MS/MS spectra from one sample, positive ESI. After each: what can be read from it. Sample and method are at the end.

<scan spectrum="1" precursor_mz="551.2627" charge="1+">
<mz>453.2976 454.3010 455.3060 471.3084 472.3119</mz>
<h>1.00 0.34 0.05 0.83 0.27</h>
<ann>"C27H42NaO4+ (loss of H2O4S)" "" "" "C27H44NaO5+ (loss of SO3)" ""</ann>
</scan>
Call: Ion C27H44NaO8S+, likely [M+Na]+ of C27H44O8S; structure open. (p = 0.93). RT 4.5 min.

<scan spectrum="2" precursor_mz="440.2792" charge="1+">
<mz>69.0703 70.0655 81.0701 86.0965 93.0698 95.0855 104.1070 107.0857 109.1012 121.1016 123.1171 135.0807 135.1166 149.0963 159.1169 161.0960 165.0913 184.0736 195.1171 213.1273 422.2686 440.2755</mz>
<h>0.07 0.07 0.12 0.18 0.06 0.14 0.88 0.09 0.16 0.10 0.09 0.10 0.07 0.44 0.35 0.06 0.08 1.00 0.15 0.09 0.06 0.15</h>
<ann>"C5H9+" "C4H8N+" "C6H9+" "C5H12N+" "C7H9+" "C7H11+" "C5H14NO+" "C8H11+" "C8H13+" "C9H13+" "C9H15+" "C9H11O+" "C10H15+" "C10H13O+" "C12H15+" "C11H13O+" "C10H13O2+" "C5H15NO4P+" "C15H15+" "C15H17O+" "C20H41NO6P+ (loss of H2O)" "C20H43NO7P+ precursor"</ann>
</scan>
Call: Level 3: LPC 12:0 | C20H42NO7P | [M+H]+. RT 4.5 min.

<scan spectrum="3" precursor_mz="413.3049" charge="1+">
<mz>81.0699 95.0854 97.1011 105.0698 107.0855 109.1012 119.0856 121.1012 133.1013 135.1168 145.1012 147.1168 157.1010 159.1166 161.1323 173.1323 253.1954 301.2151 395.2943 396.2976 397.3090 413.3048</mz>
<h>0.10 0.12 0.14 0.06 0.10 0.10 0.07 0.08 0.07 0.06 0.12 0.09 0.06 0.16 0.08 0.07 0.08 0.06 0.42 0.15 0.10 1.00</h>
<ann>"C6H9+" "C7H11+" "C7H13+" "C8H9+" "C8H11+" "C8H13+" "C9H11+" "C9H13+" "C10H13+" "C10H15+" "C11H13+" "C11H15+" "C12H13+" "C12H15+" "C12H17+" "C13H17+" "C19H25+ (loss of C8H16O3)" "C20H29O2+ (loss of C7H12O)" "C27H39O2+ (loss of H2O)" "" "" "C27H41O3+ precursor"</ann>
</scan>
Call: Composition C27H41O3+; not identified further. (p = 1.00). RT 4.5 min.

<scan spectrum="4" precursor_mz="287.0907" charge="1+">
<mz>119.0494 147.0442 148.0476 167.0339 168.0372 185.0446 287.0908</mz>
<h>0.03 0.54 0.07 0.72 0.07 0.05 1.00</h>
<ann>"C8H7O+ (loss of C8H8O4)" "C9H7O2+ (loss of C7H8O3)" "" "C8H7O4+ (loss of C8H8O)" "" "" "C16H15O5+ precursor"</ann>
</scan>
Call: Level 2: Sakuranetin | C16H14O5 | [M+H]+ | C1C(=O)c2c(O)cc(OC)cc2OC1c1ccc(O)cc1 No standard was run, so an isomer is possible. RT 4.5 min.

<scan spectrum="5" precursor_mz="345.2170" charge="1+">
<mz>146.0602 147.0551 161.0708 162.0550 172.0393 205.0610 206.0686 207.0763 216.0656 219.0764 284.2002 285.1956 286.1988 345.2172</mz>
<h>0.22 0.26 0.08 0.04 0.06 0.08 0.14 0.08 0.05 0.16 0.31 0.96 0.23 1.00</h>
<ann>"C9H8NO+ (loss of C11H21NO2)" "C8H7N2O+ (loss of C12H22O2)" "C9H9N2O+ (loss of C11H20O2)" "C9H8NO2+ (loss of C11H21NO)" "C10H6NO2+ (loss of C10H23NO)" "C10H9N2O3+ (loss of C10H20)" "C10H10N2O3+•" "C10H11N2O3+ (loss of C10H18)" "C12H10NO3+ (loss of C8H19N)" "C11H11N2O3+ (loss of C9H18)" "C19H26NO+ (loss of CH3NO2)" "C18H25N2O+ (loss of C2H4O2)" "" "C20H29N2O3+ precursor"</ann>
</scan>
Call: Ion C20H29N2O3+, likely [M+H]+ of C20H28N2O3; structure open. (p = 0.86). RT 4.5 min.

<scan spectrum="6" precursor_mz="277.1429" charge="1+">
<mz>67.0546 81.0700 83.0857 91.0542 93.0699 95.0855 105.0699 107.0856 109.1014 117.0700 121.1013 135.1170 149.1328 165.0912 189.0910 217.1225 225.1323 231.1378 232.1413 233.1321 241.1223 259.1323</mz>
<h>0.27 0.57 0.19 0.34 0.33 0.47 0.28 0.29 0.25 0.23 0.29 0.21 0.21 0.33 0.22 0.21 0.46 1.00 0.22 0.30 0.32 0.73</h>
<ann>"C5H7+" "C6H9+ (loss of C10H12O4)" "C6H11+ (loss of C10H10O4)" "C7H7+ (loss of C9H14O4)" "C7H9+ (loss of C9H12O4)" "C7H11+ (loss of C9H10O4)" "C8H9+ (loss of C8H12O4)" "C8H11+ (loss of C8H10O4)" "C8H13+ (loss of C8H8O4)" "C9H9+ (loss of C7H12O4)" "C9H13+ (loss of C7H8O4)" "C10H15+ (loss of C6H6O4)" "C11H17+ (loss of C5H4O4)" "C10H13O2+ (loss of C6H8O2)" "C12H13O2+ (loss of C4H8O2)" "C14H17O2+ (loss of C2H4O2)" "" "C15H19O2+ (loss of CH2O2)" "" "" "C16H17O2+ (loss of 2 H2O)" "C16H19O3+ (loss of H2O)"</ann>
</scan>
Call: Composition C16H21O4+; not identified further. (p = 0.92). RT 4.5 min.

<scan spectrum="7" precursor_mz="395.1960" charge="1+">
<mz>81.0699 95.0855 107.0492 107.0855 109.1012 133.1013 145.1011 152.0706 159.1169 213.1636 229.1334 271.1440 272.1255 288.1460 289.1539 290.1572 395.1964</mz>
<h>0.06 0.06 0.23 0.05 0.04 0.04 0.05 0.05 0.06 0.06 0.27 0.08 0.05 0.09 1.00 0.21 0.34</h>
<ann>"C6H9+" "C7H11+" "C7H7O+" "C8H11+" "C8H13+" "C10H13+" "C11H13+" "C8H10NO2+" "C12H15+" "C16H21+ (loss of C7H6N2O4)" "C14H17N2O+ (loss of C9H10O3)" "C16H19N2O2+ (loss of C7H8O2)" "" "" "C16H21N2O3+ (loss of C7H6O)" "" "C23H27N2O4+ precursor"</ann>
</scan>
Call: Ion C23H27N2O4+, likely [M+H]+ of C23H26N2O4; structure open. (p = 0.93). RT 4.5 min.

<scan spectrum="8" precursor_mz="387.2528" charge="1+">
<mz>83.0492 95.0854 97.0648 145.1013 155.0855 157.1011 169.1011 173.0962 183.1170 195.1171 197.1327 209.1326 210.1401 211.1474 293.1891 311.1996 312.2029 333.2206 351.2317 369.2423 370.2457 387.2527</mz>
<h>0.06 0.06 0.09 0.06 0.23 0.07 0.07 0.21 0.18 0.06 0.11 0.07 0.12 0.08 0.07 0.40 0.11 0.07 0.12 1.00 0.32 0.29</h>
<ann>"C5H7O+" "C7H11+" "C6H9O+" "C11H13+" "C12H11+" "C12H13+" "C13H13+" "C12H13O+" "C14H15+" "C15H15+ (loss of C9H20O4)" "C15H17+ (loss of C9H18O4)" "C16H17+ (loss of C8H18O4)" "C16H18+•" "C16H19+ (loss of C8H16O4)" "C21H25O+ (loss of C3H10O3)" "C21H27O2+ (loss of C3H8O2)" "" "C24H29O+ (loss of 3 H2O)" "C24H31O2+ (loss of 2 H2O)" "C24H33O3+ (loss of H2O)" "" "C24H35O4+ precursor"</ann>
</scan>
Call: Composition C24H35O4+; not identified further. (p = 1.00). RT 4.5 min.
Chance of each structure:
12alpha-hydroxy-3-oxochola-4,6-dien-24-oate, CC(CCC(=O)O)C1CCC2C3C=CC4=CC(=O)CCC4(C)C3CC(O)C12C as [M+H]+ (0.30)
7alpha,12alpha-dihydroxy-3-oxochol-4-en-24-oate, CC(CCC(=O)O)C1CCC2C3C(O)CC4=CC(=O)CCC4(C)C3CC(O)C12C as [M+H-H2O]+ (0.05)
other (0.65)

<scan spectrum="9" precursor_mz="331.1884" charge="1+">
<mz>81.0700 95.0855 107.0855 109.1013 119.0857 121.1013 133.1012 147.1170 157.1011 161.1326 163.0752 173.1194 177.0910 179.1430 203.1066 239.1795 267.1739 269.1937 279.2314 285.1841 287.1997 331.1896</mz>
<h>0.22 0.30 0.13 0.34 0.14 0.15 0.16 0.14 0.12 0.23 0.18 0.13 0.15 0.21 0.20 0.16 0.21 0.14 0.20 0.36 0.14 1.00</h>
<ann>"C6H9+" "C7H11+" "C8H11+" "C8H13+" "C9H11+" "C9H13+" "C10H13+ (loss of C10H14O4)" "C11H15+ (loss of C9H12O4)" "C12H13+ (loss of C8H14O4)" "C12H17+ (loss of C8H10O4)" "C10H11O2+ (loss of C10H16O2)" "" "C11H13O2+ (loss of C9H14O2)" "C12H19O+ (loss of C8H8O3)" "C13H15O2+ (loss of C7H12O2)" "C18H23+ (loss of C2H4O4)" "C19H23O+ (loss of CH2O2 + H2O)" "" "" "C19H25O2+ (loss of CH2O2)" "C19H27O2+ (loss of CO2)" "C20H27O4+ precursor"</ann>
</scan>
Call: Composition C20H27O4+; not identified further. (p = 0.99). RT 4.6 min.

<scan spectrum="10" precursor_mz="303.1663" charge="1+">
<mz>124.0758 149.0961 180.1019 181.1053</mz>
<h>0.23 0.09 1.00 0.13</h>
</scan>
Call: Unassigned. RT 4.6 min.

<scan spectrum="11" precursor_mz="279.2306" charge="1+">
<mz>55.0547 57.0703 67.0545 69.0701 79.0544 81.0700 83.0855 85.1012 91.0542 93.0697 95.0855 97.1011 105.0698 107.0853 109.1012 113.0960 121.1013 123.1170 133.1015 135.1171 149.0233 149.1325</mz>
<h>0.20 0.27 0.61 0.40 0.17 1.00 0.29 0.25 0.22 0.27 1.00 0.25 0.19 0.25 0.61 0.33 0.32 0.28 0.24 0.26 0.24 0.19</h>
<ann>"C4H7+" "C4H9+" "C5H7+" "C5H9+" "C6H7+" "C6H9+ (loss of C12H22O2)" "C6H11+ (loss of C12H20O2)" "C6H13+ (loss of C12H18O2)" "C7H7+ (loss of C11H24O2)" "C7H9+ (loss of C11H22O2)" "C7H11+ (loss of C11H20O2)" "C7H13+ (loss of C11H18O2)" "C8H9+ (loss of C10H22O2)" "C8H11+ (loss of C10H20O2)" "C8H13+ (loss of C10H18O2)" "C7H13O+ (loss of C11H18O)" "C9H13+ (loss of C9H18O2)" "C9H15+ (loss of C9H16O2)" "C10H13+ (loss of C8H18O2)" "C10H15+ (loss of C8H16O2)" "" "C11H17+ (loss of C7H14O2)"</ann>
</scan>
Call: Composition C18H31O2+; not identified further. (p = 1.00). RT 4.6 min.

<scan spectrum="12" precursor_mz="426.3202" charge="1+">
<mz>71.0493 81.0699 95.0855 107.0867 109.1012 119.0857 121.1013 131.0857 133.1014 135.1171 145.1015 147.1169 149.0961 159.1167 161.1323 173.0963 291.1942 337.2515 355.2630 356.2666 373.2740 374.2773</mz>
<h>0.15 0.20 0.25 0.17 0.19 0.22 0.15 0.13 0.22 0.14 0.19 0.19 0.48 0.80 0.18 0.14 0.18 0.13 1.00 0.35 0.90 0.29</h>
<ann>"" "C6H9+" "C7H11+" "C8H11+" "" "C9H11+" "C9H13+" "C10H11+" "C10H13+" "C10H15+" "C11H13+" "C11H15+" "" "C12H15+" "C12H17+" "" "" "C24H33O+ (loss of H11NO4)" "C24H35O2+ (loss of H9NO3)" "" "C24H37O3+ (loss of 2 H2O + NH3)" ""</ann>
</scan>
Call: C24H40O5, [M+NH4]+: cholic acid or an isomer (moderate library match). CC(CCC(=O)O)C1CCC2C3C(O)CC4CC(O)CCC4(C)C3CC(O)C12C. RT 4.6 min.

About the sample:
Organism: Mus musculus
MS platform: Q-Exactive
Preparation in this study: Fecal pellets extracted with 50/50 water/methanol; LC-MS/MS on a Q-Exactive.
Medium: high-fat diet
Time: collection 11
Genotype: LDLR knockout
Cage: 6
Setting: In chamber
Dose: 6 weeks
Extract: 50/50 water/methanol
Treatment: intermittent hypoxia (IHH)
Latitude and longitude as deposited: 32.84 N, 117.26 W
Material: feces
Title: Mouse Fecal Metabolites
MassIVE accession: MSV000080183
